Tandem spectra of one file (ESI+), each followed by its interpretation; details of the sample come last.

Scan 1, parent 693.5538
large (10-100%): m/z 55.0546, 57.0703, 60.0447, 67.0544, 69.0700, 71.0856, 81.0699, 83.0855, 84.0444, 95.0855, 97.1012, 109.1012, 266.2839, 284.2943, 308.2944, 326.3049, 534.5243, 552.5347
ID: Ion C37H78N2O7P+, likely [M+H]+ of C37H77N2O7P; structure open. RT = 502 s.
Assigned peaks: 552.5347 C35H70NO3+ | 534.5243 C35H68NO2+ | 326.3049 C20H40NO2+ | 308.2944 C20H38NO+ | 284.2943 C18H38NO+ | 266.2839 C18H36N+ | 109.1012 C8H13+ | 97.1012 C7H13+ | 95.0855 C7H11+ | 84.0444 C4H6NO+ | 83.0855 C6H11+ | 81.0699 C6H9+ | 71.0856 C5H11+ | 69.0700 C5H9+ | 67.0544 C5H7+ | 60.0447 C2H6NO+ | 57.0703 C4H9+ | 55.0546 C4H7+

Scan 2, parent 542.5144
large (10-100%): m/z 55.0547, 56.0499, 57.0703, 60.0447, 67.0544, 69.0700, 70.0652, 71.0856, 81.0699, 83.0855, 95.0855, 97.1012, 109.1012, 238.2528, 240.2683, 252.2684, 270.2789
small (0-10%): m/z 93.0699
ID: The ion is C33H68NO4+. Class: Sphingolipids. RT = 476 s.
Assigned peaks: 270.2789 C17H36NO+ | 252.2684 C17H34N+ | 240.2683 C16H34N+ | 238.2528 C16H32N+ | 109.1012 C8H13+ | 97.1012 C7H13+ | 95.0855 C7H11+ | 93.0699 C7H9+ | 83.0855 C6H11+ | 81.0699 C6H9+ | 71.0856 C5H11+ | 70.0652 C4H8N+ | 69.0700 C5H9+ | 67.0544 C5H7+ | 60.0447 C2H6NO+ | 57.0703 C4H9+ | 56.0499 C3H6N+ | 55.0547 C4H7+

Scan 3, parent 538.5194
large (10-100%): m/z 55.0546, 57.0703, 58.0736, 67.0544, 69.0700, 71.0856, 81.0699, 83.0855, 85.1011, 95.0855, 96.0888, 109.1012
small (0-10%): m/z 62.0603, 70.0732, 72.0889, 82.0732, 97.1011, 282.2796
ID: The ion is C34H68NO3+. RT = 550 s.
Assigned peaks: 282.2796 C18H36NO+ | 109.1012 C8H13+ | 97.1011 C7H13+ | 95.0855 C7H11+ | 85.1011 C6H13+ | 83.0855 C6H11+ | 81.0699 C6H9+ | 71.0856 C5H11+ | 69.0700 C5H9+ | 67.0544 C5H7+ | 62.0603 C2H8NO+ | 57.0703 C4H9+ | 55.0546 C4H7+

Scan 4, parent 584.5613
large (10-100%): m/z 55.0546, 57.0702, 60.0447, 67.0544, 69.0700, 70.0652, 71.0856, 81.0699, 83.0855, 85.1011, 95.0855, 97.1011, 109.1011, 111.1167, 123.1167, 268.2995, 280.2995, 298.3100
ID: The ion is best explained as C36H74NO4+. RT = 522 s.
Assigned peaks: 298.3100 C19H40NO+ | 280.2995 C19H38N+ | 268.2995 C18H38N+ | 123.1167 C9H15+ | 111.1167 C8H15+ | 109.1011 C8H13+ | 97.1011 C7H13+ | 95.0855 C7H11+ | 85.1011 C6H13+ | 83.0855 C6H11+ | 81.0699 C6H9+ | 71.0856 C5H11+ | 69.0700 C5H9+ | 67.0544 C5H7+ | 57.0702 C4H9+ | 55.0546 C4H7+

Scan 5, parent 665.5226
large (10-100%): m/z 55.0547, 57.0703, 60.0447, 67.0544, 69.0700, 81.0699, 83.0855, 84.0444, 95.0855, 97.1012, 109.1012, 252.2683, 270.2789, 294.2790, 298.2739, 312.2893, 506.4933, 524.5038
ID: Lipid PE-Cer 33:0;O3 (C35H73N2O7P, [M+H]+); chains and positions are not fixed. RT = 478 s.
Assigned peaks: 524.5038 C33H66NO3+ | 506.4933 C33H64NO2+ | 312.2893 C19H38NO2+ | 298.2739 C18H36NO2+ | 294.2790 C19H36NO+ | 270.2789 C17H36NO+ | 252.2683 C17H34N+ | 109.1012 C8H13+ | 97.1012 C7H13+ | 95.0855 C7H11+ | 84.0444 C4H6NO+ | 83.0855 C6H11+ | 81.0699 C6H9+ | 69.0700 C5H9+ | 67.0544 C5H7+ | 60.0447 C2H6NO+ | 57.0703 C4H9+ | 55.0547 C4H7+

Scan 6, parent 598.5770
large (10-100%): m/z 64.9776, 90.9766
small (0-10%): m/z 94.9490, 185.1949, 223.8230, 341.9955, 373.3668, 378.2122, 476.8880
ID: No confident match or formula. RT = 541 s

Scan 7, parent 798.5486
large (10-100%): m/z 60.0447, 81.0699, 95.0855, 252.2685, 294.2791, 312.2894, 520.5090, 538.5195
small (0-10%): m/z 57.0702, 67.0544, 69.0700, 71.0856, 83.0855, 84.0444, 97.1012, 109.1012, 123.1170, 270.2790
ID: Ion C40H81NO12P+, likely [M+H]+ of C40H80NO12P; structure open. RT = 468 s.
Assigned peaks: 538.5195 C34H68NO3+ | 520.5090 C34H66NO2+ | 312.2894 C19H38NO2+ | 294.2791 C19H36NO+ | 270.2790 C17H36NO+ | 252.2685 C17H34N+ | 123.1170 C9H15+ | 109.1012 C8H13+ | 97.1012 C7H13+ | 95.0855 C7H11+ | 84.0444 C4H6NO+ | 83.0855 C6H11+ | 81.0699 C6H9+ | 69.0700 C5H9+ | 67.0544 C5H7+ | 60.0447 C2H6NO+ | 57.0702 C4H9+

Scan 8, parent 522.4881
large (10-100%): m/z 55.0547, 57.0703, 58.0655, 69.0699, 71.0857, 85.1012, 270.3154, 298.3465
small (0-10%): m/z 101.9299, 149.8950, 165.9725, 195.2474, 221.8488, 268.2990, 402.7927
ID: Formula C33H63NO3 ([M+H]+), rings plus double bonds: 3. No structure assigned. RT = 485 s.
Assigned peaks: 298.3465 C20H44N+ | 270.3154 C18H40N+ | 268.2990 C18H38N+ | 85.1012 C6H13+ | 71.0857 C5H11+ | 69.0699 C5H9+ | 58.0655 C3H8N+ | 57.0703 C4H9+ | 55.0547 C4H7+

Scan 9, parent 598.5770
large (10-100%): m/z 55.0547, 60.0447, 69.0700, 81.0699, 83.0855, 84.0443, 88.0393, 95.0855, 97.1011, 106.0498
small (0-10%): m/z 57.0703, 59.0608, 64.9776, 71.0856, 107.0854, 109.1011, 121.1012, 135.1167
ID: Level 4: C37H76NO4+. RT = 511 s.
Assigned peaks: 135.1167 C10H15+ | 121.1012 C9H13+ | 97.1011 C7H13+ | 95.0855 C7H11+ | 83.0855 C6H11+ | 81.0699 C6H9+ | 69.0700 C5H9+ | 57.0703 C4H9+ | 55.0547 C4H7+

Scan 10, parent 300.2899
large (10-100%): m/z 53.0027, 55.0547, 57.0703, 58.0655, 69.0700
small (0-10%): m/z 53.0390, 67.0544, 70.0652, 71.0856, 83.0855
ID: The ion is C18H38NO2+. RT = 282 s.
Assigned peaks: 83.0855 C6H11+ | 70.0652 C4H8N+ | 69.0700 C5H9+ | 67.0544 C5H7+ | 58.0655 C3H8N+ | 57.0703 C4H9+ | 55.0547 C4H7+ | 53.0027 C3HO+

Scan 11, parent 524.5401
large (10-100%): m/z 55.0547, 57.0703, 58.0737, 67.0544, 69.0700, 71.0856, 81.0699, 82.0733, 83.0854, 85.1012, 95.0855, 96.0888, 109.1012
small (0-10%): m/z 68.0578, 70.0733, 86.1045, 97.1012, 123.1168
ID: The ion is C34H70NO2+. RT = 533 s.
Assigned peaks: 109.1012 C8H13+ | 97.1012 C7H13+ | 95.0855 C7H11+ | 85.1012 C6H13+ | 83.0854 C6H11+ | 81.0699 C6H9+ | 71.0856 C5H11+ | 69.0700 C5H9+ | 67.0544 C5H7+ | 57.0703 C4H9+ | 55.0547 C4H7+

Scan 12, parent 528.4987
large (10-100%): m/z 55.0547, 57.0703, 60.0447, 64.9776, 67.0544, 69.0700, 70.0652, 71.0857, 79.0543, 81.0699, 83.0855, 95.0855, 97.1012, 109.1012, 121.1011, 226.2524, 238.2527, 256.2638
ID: The ion is C32H66NO4+. Class: Sphingolipids. RT = 464 s.
Assigned peaks: 256.2638 C16H34NO+ | 238.2527 C16H32N+ | 226.2524 C15H32N+ | 121.1011 C9H13+ | 109.1012 C8H13+ | 97.1012 C7H13+ | 95.0855 C7H11+ | 83.0855 C6H11+ | 81.0699 C6H9+ | 79.0543 C6H7+ | 71.0857 C5H11+ | 70.0652 C4H8N+ | 69.0700 C5H9+ | 67.0544 C5H7+ | 60.0447 C2H6NO+ | 57.0703 C4H9+ | 55.0547 C4H7+

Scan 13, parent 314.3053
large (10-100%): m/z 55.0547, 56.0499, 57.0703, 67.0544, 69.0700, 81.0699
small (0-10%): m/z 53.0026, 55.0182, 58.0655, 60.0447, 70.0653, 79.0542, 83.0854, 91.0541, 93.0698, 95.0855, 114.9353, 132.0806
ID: The ion is C19H40NO2+. RT = 266 s.
Assigned peaks: 95.0855 C7H11+ | 93.0698 C7H9+ | 91.0541 C7H7+ | 83.0854 C6H11+ | 81.0699 C6H9+ | 79.0542 C6H7+ | 70.0653 C4H8N+ | 69.0700 C5H9+ | 67.0544 C5H7+ | 57.0703 C4H9+ | 56.0499 C3H6N+ | 55.0547 C4H7+

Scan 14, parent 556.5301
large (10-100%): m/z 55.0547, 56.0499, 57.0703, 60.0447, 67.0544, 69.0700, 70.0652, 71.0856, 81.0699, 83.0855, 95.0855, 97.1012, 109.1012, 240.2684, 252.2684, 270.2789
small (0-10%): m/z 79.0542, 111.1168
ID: The ion is C34H70NO4+. RT = 490 s.
Assigned peaks: 270.2789 C17H36NO+ | 252.2684 C17H34N+ | 240.2684 C16H34N+ | 111.1168 C8H15+ | 109.1012 C8H13+ | 97.1012 C7H13+ | 95.0855 C7H11+ | 83.0855 C6H11+ | 81.0699 C6H9+ | 79.0542 C6H7+ | 71.0856 C5H11+ | 70.0652 C4H8N+ | 69.0700 C5H9+ | 67.0544 C5H7+ | 60.0447 C2H6NO+ | 57.0703 C4H9+ | 56.0499 C3H6N+ | 55.0547 C4H7+

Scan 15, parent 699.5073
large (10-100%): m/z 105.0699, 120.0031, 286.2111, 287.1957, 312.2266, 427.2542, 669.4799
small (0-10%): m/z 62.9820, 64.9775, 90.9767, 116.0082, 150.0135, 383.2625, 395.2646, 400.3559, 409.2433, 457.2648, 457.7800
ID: No annotation. RT = 511 s

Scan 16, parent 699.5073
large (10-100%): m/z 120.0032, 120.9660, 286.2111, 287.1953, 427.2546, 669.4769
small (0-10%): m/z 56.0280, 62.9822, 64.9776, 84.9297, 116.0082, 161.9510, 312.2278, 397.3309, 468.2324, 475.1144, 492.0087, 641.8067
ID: Unknown. RT = 507 s

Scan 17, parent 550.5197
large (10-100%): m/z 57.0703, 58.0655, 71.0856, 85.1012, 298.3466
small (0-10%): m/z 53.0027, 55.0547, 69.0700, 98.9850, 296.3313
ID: Formula C35H67NO3 ([M+H]+), rings plus double bonds: 3. No structure assigned. RT = 507 s.
Assigned peaks: 298.3466 C20H44N+ | 296.3313 C20H42N+ | 85.1012 C6H13+ | 71.0856 C5H11+ | 58.0655 C3H8N+ | 57.0703 C4H9+

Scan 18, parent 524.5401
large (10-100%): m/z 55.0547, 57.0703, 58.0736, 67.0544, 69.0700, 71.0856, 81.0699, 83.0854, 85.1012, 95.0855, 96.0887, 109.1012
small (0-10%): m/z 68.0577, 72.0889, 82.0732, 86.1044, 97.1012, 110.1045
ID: The ion is C34H70NO2+. RT = 506 s.
Assigned peaks: 109.1012 C8H13+ | 97.1012 C7H13+ | 95.0855 C7H11+ | 85.1012 C6H13+ | 83.0854 C6H11+ | 81.0699 C6H9+ | 71.0856 C5H11+ | 69.0700 C5H9+ | 67.0544 C5H7+ | 57.0703 C4H9+ | 55.0547 C4H7+

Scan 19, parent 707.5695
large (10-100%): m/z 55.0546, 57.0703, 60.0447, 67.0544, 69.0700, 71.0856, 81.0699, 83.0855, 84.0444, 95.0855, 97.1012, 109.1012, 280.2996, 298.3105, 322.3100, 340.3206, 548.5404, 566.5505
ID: Ion C38H80N2O7P+, likely [M+H]+ of C38H79N2O7P; structure open. Class: Organic phosphoric acids and derivatives. RT = 519 s.
Assigned peaks: 566.5505 C36H72NO3+ | 548.5404 C36H70NO2+ | 340.3206 C21H42NO2+ | 322.3100 C21H40NO+ | 298.3105 C19H40NO+ | 280.2996 C19H38N+ | 109.1012 C8H13+ | 97.1012 C7H13+ | 95.0855 C7H11+ | 84.0444 C4H6NO+ | 83.0855 C6H11+ | 81.0699 C6H9+ | 71.0856 C5H11+ | 69.0700 C5H9+ | 67.0544 C5H7+ | 60.0447 C2H6NO+ | 57.0703 C4H9+ | 55.0546 C4H7+

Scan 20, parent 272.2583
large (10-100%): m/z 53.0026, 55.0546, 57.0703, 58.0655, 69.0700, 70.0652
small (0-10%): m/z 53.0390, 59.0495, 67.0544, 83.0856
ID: Ion C16H34NO2+, likely [M+H]+ of C16H33NO2; structure open. RT = 258 s.
Assigned peaks: 70.0652 C4H8N+ | 69.0700 C5H9+ | 58.0655 C3H8N+ | 57.0703 C4H9+ | 55.0546 C4H7+ | 53.0390 C4H5+ | 53.0026 C3HO+

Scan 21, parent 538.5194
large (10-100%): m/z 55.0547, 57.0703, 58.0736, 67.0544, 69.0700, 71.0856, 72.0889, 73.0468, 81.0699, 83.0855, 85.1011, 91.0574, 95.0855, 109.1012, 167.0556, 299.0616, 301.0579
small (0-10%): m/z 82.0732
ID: The ion is C34H68NO3+. RT = 509 s.
Assigned peaks: 109.1012 C8H13+ | 95.0855 C7H11+ | 85.1011 C6H13+ | 83.0855 C6H11+ | 81.0699 C6H9+ | 71.0856 C5H11+ | 69.0700 C5H9+ | 67.0544 C5H7+ | 57.0703 C4H9+ | 55.0547 C4H7+

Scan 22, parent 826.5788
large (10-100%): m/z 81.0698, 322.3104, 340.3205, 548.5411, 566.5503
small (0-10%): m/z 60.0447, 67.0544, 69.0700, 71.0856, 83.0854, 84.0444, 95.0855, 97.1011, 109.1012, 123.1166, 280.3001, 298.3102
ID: Ion C42H85NO12P+, likely [M+H]+ of C42H84NO12P; structure open. RT = 509 s.
Assigned peaks: 566.5503 C36H72NO3+ | 548.5411 C36H70NO2+ | 340.3205 C21H42NO2+ | 322.3104 C21H40NO+ | 298.3102 C19H40NO+ | 280.3001 C19H38N+ | 109.1012 C8H13+ | 97.1011 C7H13+ | 95.0855 C7H11+ | 83.0854 C6H11+ | 81.0698 C6H9+ | 69.0700 C5H9+ | 67.0544 C5H7+ | 60.0447 C2H6NO+

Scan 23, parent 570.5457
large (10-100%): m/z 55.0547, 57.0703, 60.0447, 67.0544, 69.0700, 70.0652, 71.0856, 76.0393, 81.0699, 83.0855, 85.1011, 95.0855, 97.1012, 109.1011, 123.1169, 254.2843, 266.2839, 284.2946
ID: The ion is C35H72NO4+. RT = 516 s.
Assigned peaks: 284.2946 C18H38NO+ | 266.2839 C18H36N+ | 254.2843 C17H36N+ | 123.1169 C9H15+ | 109.1011 C8H13+ | 97.1012 C7H13+ | 95.0855 C7H11+ | 85.1011 C6H13+ | 83.0855 C6H11+ | 81.0699 C6H9+ | 76.0393 C2H6NO2+ | 71.0856 C5H11+ | 70.0652 C4H8N+ | 69.0700 C5H9+ | 67.0544 C5H7+ | 60.0447 C2H6NO+ | 57.0703 C4H9+ | 55.0547 C4H7+

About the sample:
Source given for the study: Bacteroidetes
Acquired on: Q Exactive
Preparation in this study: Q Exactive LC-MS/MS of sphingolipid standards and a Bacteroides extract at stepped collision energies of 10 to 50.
Genotype: wild type
Method: MS/MS collision energy 50
Study: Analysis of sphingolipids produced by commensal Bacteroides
